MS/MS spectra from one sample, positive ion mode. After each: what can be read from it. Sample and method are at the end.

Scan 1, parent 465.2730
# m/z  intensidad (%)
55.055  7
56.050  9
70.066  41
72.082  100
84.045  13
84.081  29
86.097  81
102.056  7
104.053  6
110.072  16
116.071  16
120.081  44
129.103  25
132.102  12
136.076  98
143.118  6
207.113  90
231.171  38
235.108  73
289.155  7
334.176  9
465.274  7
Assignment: Likely formula C23H36N4O6 ([M+H]+, ion C23H37N4O6+). tR 160 s.
Annotated peaks: 55.055 C4H7+ | 56.050 C3H6N+ | 70.066 C4H8N+ | 72.082 C4H10N+ | 84.045 C4H6NO+ | 84.081 C5H10N+ | 86.097 C5H12N+ | 102.056 C4H8NO2+ | 110.072 C5H8N3+ | 116.071 C5H10NO2+ | 120.081 C8H10N+ | 129.103 C6H13N2O+ | 132.102 C6H14NO2+ | 136.076 C8H10NO+ | 143.118 C7H15N2O+ | 207.113 C11H15N2O2+ | 231.171 C11H23N2O3+ | 235.108 C12H15N2O3+ | 289.155 C16H21N2O3+ | 334.176 C17H24N3O4+ | 465.274 precursor

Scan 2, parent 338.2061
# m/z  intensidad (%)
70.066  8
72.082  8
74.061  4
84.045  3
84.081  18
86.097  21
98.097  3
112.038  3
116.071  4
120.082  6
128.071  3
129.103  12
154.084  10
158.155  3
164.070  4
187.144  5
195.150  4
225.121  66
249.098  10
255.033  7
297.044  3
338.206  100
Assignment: Likely formula C15H29N3O4 ([M+Na]+, ion C15H29N3NaO4+). tR 152 s.
Annotated peaks: 70.066 C4H8N+ | 72.082 C4H10N+ | 74.061 C3H8NO+ | 84.045 C4H6NO+ | 84.081 C5H10N+ | 86.097 C5H12N+ | 98.097 C6H12N+ | 112.038 C3H7NNaO2+ | 116.071 C5H10NO2+ | 120.082 C8H10N+ | 128.071 C6H10NO2+ | 129.103 C6H13N2O+ | 154.084 C6H13NNaO2+ | 158.155 C9H20NO+ | 195.150 C11H19N2O+ | 225.121 C9H18N2NaO3+ | 338.206 precursor

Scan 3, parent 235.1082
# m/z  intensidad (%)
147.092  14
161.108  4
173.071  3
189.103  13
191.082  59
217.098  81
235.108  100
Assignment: The ion is C12H15N2O3+. tR 159 s.
Annotated peaks: 147.092 C9H11N2+ (C3H4O3 lost) | 161.108 C10H13N2+ (C2H2O3 lost) | 189.103 C11H13N2O+ (CH2O2 lost) | 191.082 C10H11N2O2+ (C2H4O lost) | 217.098 C12H13N2O2+ (H2O lost) | 235.108 precursor

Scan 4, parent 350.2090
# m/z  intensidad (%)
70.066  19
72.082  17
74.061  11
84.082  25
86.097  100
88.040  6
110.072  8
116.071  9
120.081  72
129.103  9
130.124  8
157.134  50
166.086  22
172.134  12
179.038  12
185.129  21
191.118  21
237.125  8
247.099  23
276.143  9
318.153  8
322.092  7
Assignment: Likely formula C18H27N3O4 ([M+H]+, ion C18H28N3O4+). Likely class: Polypeptides. tR 161 s.
Annotated peaks: 70.066 C4H8N+ | 72.082 C4H10N+ | 74.061 C3H8NO+ | 84.082 C5H10N+ | 86.097 C5H12N+ | 88.040 C3H6NO2+ | 110.072 C5H8N3+ | 116.071 C5H10NO2+ | 120.081 C8H10N+ | 129.103 C6H13N2O+ | 130.124 C7H16NO+ | 157.134 C8H17N2O+ | 166.086 C9H12NO2+ | 172.134 C9H18NO2+ | 185.129 C9H17N2O2+ | 191.118 C11H15N2O+ | 237.125 C12H17N2O3+
Possible structures for C18H27N3O4 [M+H]+ (probability): 0.08 Leu-Ala-Phe, CC(C)CC(N)C(=O)NC(C)C(=O)NC(Cc1ccccc1)C(=O)O | 0.04 Ala-Ile-Phe, CCC(C)C(NC(=O)C(C)N)C(=O)NC(Cc1ccccc1)C(=O)O | 0.88 none of these

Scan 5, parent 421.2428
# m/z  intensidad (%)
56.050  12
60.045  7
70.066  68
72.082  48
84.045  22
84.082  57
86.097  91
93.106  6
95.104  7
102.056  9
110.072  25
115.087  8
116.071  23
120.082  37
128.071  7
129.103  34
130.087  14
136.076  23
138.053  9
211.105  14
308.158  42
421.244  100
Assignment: Likely formula C19H34N4O5 ([M+Na]+, ion C19H34N4NaO5+). tR 145 s.
Annotated peaks: 56.050 C3H6N+ | 60.045 C2H6NO+ | 70.066 C4H8N+ | 72.082 C4H10N+ | 84.045 C4H6NO+ | 84.082 C5H10N+ | 86.097 C5H12N+ | 102.056 C4H8NO2+ | 110.072 C5H8N3+ | 115.087 C5H11N2O+ | 116.071 C5H10NO2+ | 120.082 C8H10N+ | 128.071 C6H10NO2+ | 129.103 C6H13N2O+ | 130.087 C6H12NO2+ | 136.076 C8H10NO+ | 138.053 C5H9NNaO2+ | 211.105 C5H15N4O5+ | 308.158 C13H23N3NaO4+ | 421.244 precursor
Possible structures for C19H34N4O5 [M+Na]+ (probability): 0.07 Ile-Gly-Leu-Pro, CCC(C)C(N)C(=O)NCC(=O)NC(CC(C)C)C(=O)N1CCCC1C(=O)O | 0.06 CCC(C)C(N)C(=O)NCC(=O)NC(C(=O)N1CCCC1C(=O)O)C(C)CC (in silico) | 0.03 CCC(C)C(NC(=O)CNC(=O)C(N)CC(C)C)C(=O)N1CCCC1C(=O)O (in silico) | 0.84 none of these

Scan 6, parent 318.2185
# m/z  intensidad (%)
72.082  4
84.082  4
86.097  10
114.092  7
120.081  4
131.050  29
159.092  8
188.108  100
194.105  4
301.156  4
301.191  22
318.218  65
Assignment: Tentative composition C18H28N3O2+. tR 160 s.
Annotated peaks: 84.082 C5H10N+ | 86.097 C5H12N+ | 114.092 C6H12NO+ | 131.050 C9H7O+ | 159.092 C10H11N2+ | 188.108 C12H14NO+ | 301.191 C18H25N2O2+ (NH3 lost) | 318.218 precursor
Possible structures for C18H27N3O2 [M+H]+ (probability): 0.13 CC(=O)NCCCCNCCCNC(=O)C=Cc1ccccc1 (in silico) | 0.87 none of these

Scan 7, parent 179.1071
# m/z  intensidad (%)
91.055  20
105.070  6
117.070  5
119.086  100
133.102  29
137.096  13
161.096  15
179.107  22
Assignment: The ion is C11H15O2+. tR 153 s.
Annotated peaks: 91.055 C7H7+ (C4H8O2 lost) | 105.070 C8H9+ (C3H6O2 lost) | 117.070 C9H9+ (C2H6O2 lost) | 119.086 C9H11+ (C2H4O2 lost) | 133.102 C10H13+ (CH2O2 lost) | 137.096 C9H13O+ (C2H2O lost) | 161.096 C11H13O+ (H2O lost) | 179.107 precursor

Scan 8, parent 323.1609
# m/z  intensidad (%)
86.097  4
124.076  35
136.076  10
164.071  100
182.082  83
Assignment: Tentative composition C16H23N2O5+. tR 159 s.
Annotated peaks: 86.097 C5H12N+ | 124.076 C7H10NO+ | 136.076 C8H10NO+ | 164.071 C9H10NO2+ | 182.082 C9H12NO3+

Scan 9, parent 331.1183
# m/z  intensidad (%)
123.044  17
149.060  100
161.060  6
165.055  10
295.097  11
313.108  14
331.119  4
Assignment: Likely formula C18H18O6 ([M+H]+, ion C18H19O6+). Likely class: Furanoid lignans. tR 163 s.
Annotated peaks: 123.044 C7H7O2+ | 149.060 C9H9O2+ | 161.060 C10H9O2+ | 165.055 C9H9O3+ | 295.097 C18H15O4+ (2 H2O lost) | 313.108 C18H17O5+ (H2O lost) | 331.119 precursor
Possible structures for C18H18O6 [M+H]+ (probability): 0.13 3,4-bis[(3,4-dihydroxyphenyl)methyl]oxolan-2-one, O=C1OCC(Cc2ccc(O)c(O)c2)C1Cc1ccc(O)c(O)c1 | 0.06 O=C1OCC(Cc2cc(O)cc(O)c2)C1Cc1cc(O)cc(O)c1 (in silico) | 0.81 none of these

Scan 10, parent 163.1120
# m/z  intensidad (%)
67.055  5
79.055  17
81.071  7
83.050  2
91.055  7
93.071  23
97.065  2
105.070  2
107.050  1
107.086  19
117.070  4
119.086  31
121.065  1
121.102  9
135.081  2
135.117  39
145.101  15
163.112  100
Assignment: The ion is C11H15O+. tR 150 s.
Annotated peaks: 67.055 C5H7+ (C6H8O lost) | 79.055 C6H7+ (C5H8O lost) | 81.071 C6H9+ (C5H6O lost) | 83.050 C5H7O+ (C6H8 lost) | 91.055 C7H7+ (C4H8O lost) | 93.071 C7H9+ (C4H6O lost) | 97.065 C6H9O+ (C5H6 lost) | 105.070 C8H9+ (C3H6O lost) | 107.086 C8H11+ (C3H4O lost) | 117.070 C9H9+ (C2H6O lost) | 119.086 C9H11+ (C2H4O lost) | 121.102 C9H13+ (C2H2O lost) | 135.081 C9H11O+ (C2H4 lost) | 135.117 C10H15+ (CO lost) | 145.101 C11H13+ (H2O lost) | 163.112 precursor

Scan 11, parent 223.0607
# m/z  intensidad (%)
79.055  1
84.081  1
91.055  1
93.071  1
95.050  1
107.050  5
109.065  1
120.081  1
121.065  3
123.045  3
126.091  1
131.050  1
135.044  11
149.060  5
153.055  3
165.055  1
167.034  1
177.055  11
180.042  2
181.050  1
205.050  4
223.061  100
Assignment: Formula only (level 4): ion C11H11O5+; adduct uncertain. tR 158 s.
Annotated peaks: 79.055 C6H7+ | 91.055 C7H7+ | 93.071 C7H9+ | 95.050 C6H7O+ | 107.050 C7H7O+ | 109.065 C7H9O+ | 121.065 C8H9O+ | 123.045 C7H7O2+ | 131.050 C9H7O+ (C2H4O4 lost) | 135.044 C8H7O2+ (C3H4O3 lost) | 149.060 C9H9O2+ (C2H2O3 lost) | 153.055 C8H9O3+ (C3H2O2 lost) | 165.055 C9H9O3+ (C2H2O2 lost) | 167.034 C8H7O4+ (C3H4O lost) | 177.055 C10H9O3+ (CH2O2 lost) | 180.042 C9H8O4+• | 181.050 C9H9O4+ (C2H2O lost) | 205.050 C11H9O4+ (H2O lost) | 223.061 precursor

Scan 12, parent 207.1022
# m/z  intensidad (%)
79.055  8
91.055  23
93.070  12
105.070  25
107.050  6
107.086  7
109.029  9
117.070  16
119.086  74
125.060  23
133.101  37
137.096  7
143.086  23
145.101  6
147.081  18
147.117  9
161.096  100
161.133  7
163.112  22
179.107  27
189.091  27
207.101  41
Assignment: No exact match. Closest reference: 2-Methyl-3-methoxy-4-phenylbutyric acid, COC(Cc1ccccc1)C(C)C(=O)O ([M+H]+ 209.1172), shifted by -2.0157 (-H2). That gives C12H14O3 ([M+H]+). The link is tentative. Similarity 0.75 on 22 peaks. tR 153 s.
Annotated peaks: 79.055 C6H7+ | 91.055 C7H7+ | 93.070 C7H9+ | 105.070 C8H9+ | 107.050 C7H7O+ | 107.086 C8H11+ | 117.070 C9H9+ (C3H6O3 lost) | 119.086 C9H11+ (C3H4O3 lost) | 133.101 C10H13+ (C2H2O3 lost) | 143.086 C11H11+ (CH2O2 + H2O lost) | 145.101 C11H13+ (CH2O3 lost) | 147.081 C10H11O+ (C2H4O2 lost) | 161.096 C11H13O+ (CH2O2 lost) | 163.112 C11H15O+ (CO2 lost) | 179.107 C11H15O2+ (CO lost) | 189.091 C12H13O2+ (H2O lost) | 207.101 precursor

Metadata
Source: Homo sapiens
Mass spectrometer: Q Exactive
Study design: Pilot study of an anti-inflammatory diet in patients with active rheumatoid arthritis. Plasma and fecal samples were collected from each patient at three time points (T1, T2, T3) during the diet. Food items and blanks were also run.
Treatment: anti-inflammatory diet
Method: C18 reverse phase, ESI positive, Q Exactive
Extract: methanol-water (1:1)
Clinical group: rheumatoid arthritis
Time: visit T2
Material: feces
Dataset: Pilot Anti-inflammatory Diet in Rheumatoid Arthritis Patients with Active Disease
